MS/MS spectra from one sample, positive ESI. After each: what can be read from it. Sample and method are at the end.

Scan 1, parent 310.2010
60.0816  6 <C3H10N+>
85.0289  100 <C4H5O2+>
92.0498  6 <C6H6N+>
93.0703  7 <C7H9+>
106.9508  4
108.0446  13 <C6H6NO+>
109.0450  48
116.0495  12 <C8H6N+ loss of C9H22O4>
121.1013  10 <C9H13+ loss of C8H15NO4>
156.0113  27
156.0767  39
218.0228  5
234.0714  6
245.1031  9
251.1271  5 <C14H19O4+ loss of C3H9N>
262.1023  20
293.1444  6
310.2007  32 <precursor>
-> Lipid: CAR 10:3 (C17H27NO4, [M+H]+). RT 3.5 min.

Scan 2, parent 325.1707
58.0658  5 <C3H8N+ dimethyliminium>
80.9482  1
109.0450  80 <C7H6F+ fluorobenzyl>
110.0483  6
116.0496  11 <C8H6N+>
156.0806  2 <C11H10N+ loss of C9H12FNO>
166.0650  5 <C12H8N+ loss of C8H14FNO>
221.0632  2
234.0711  8
235.0745  1
235.0913  2 <C17H12F+ loss of C3H10N2O>
242.0961  3
247.0789  3
262.1023  33 <C18H13FN+ loss of C2H9NO>
263.1057  8
280.1125  3 <C18H15FNO+ loss of C2H7N>
307.1599  3 <C20H20FN2+ loss of H2O>
325.1706  100 <precursor>
-> Citalopram, C20H21FN2O, [M+H]+, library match (level 2). SMILES c1cc(F)ccc1C1(CCCN(C)C)OCc2cc(C#N)ccc21. RT 3.5 min.

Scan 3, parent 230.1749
67.0550  5 <C5H7+ loss of C7H17NO3>
69.0705  4 <C5H9+ loss of C7H15NO3>
81.0704  9 <C6H9+ loss of C6H15NO3>
83.0860  7 <C6H11+ loss of C6H13NO3>
95.0859  5 <C7H11+ loss of C5H13NO3>
97.0652  6 <C6H9O+ loss of C6H15NO2>
107.0859  6 <C8H11+ loss of C4H13NO3>
121.1012  5 <C9H13+ loss of C3H11NO3>
149.1324  18 <C11H17+ loss of CH7NO3>
166.1589  24 <C11H20N+ loss of CH2O2 + H2O>
167.1427  6 <C11H19O+ loss of CH5NO2>
177.1273  4 <C12H17O+ loss of 2 H2O + NH3>
184.1695  6 <C11H22NO+ loss of CH2O2>
194.1538  7 <C12H20NO+ loss of 2 H2O>
195.1376  16 <C12H19O2+ loss of H2O + NH3>
208.9536  4
212.1643  100 <C12H22NO2+ loss of H2O>
213.1680  11
-> Ion C12H24NO3+, likely [M+H]+ of C12H23NO3; structure open. Likely class: Fatty Acyls. RT 3.5 min.
Possible structures for C12H23NO3 [M+H]+ (probability): 0.21 12-amino-12-oxododecanoic acid, NC(=O)CCCCCCCCCCC(=O)O (in silico); 0.79 other

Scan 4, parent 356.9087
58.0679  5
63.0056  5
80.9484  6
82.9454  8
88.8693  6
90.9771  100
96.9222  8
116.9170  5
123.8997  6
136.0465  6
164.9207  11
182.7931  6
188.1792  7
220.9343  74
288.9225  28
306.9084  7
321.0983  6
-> Not annotated. RT 3.6 min.

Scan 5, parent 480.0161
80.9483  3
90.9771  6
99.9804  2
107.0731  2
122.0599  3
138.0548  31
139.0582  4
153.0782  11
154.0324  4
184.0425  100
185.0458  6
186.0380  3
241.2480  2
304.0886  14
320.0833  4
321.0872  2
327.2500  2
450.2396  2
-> No confident match or formula. RT 3.6 min.

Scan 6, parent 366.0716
65.0392  1
80.9484  1
90.9771  2
92.0499  13
122.0601  10 <C7H8NO+>
123.0634  1
137.0470  1
140.0705  3 <C7H10NO2+>
152.0705  7 <C8H10NO2+>
170.0811  1
216.0158  1
290.0728  1 <C14H10F2N3O2+ loss of C2H4OS>
293.0727  2 <C14H11F2N2O3+ loss of C2H3NS>
307.0888  1 <C15H13F2N2O3+ loss of CHNS>
318.0680  2 <C15H10F2N3O3+ loss of CH4S>
335.0525  2
336.0239  1
366.0714  100 <precursor>
-> Composition C16H14F2N3O3S+; not identified further. RT 3.6 min.
Possible structures (probability): 0.30 Pantoprazole, COc1ccnc(CS(=O)c2nc3cc(OC(F)F)ccc3[nH]2)c1OC as [M+H-H2O]+; 0.04 COc1ccnc(CSc2nc3cc4c(cc3[nH]2)OC4(F)F)c1OC as [M+H]+ (in silico); 0.66 other

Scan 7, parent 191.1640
57.0706  24 <C4H9+ loss of C6H14O3>
59.0499  100 <C3H7O+ loss of C7H16O2>
60.0532  3
62.9824  3
82.0144  3
86.9932  2
94.9965  2
100.0247  8
103.8818  2
105.9633  3
110.0089  12
128.0193  81
129.0202  8
133.0649  4
139.9821  2
146.0296  13
151.0350  4
179.8931  2
-> Ion C10H23O3+, likely [M+H]+ of C10H22O3; structure open. Likely class: Organooxygen compounds. RT 3.6 min.
Possible structures for C10H22O3 [M+H]+ (probability): 0.27 1-(1-butoxypropan-2-yloxy)propan-2-ol, CCCCOCC(C)OCC(C)O; 0.05 2-(2-butoxypropoxy)propan-1-ol, CCCCOC(C)COC(C)CO; 0.03 3-(3-butoxypropoxy)propan-1-ol, CCCCOCCCOCCCO (in silico); 0.03 1-(2-butoxypropoxy)propan-2-ol, CCCCOC(C)COCC(C)O; 0.62 other

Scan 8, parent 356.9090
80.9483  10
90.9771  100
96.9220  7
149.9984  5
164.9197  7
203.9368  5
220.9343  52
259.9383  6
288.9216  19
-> Unknown. RT 3.8 min.

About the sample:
Species: Homo sapiens
MS platform: Q Exactive
Study design: Baseline plasma samples from a human aging and dementia cohort were profiled by untargeted metabolomics on a Q Exactive. Runs are spread over ten plates with blanks and pooled QC injections.
Material: blood plasma
Study: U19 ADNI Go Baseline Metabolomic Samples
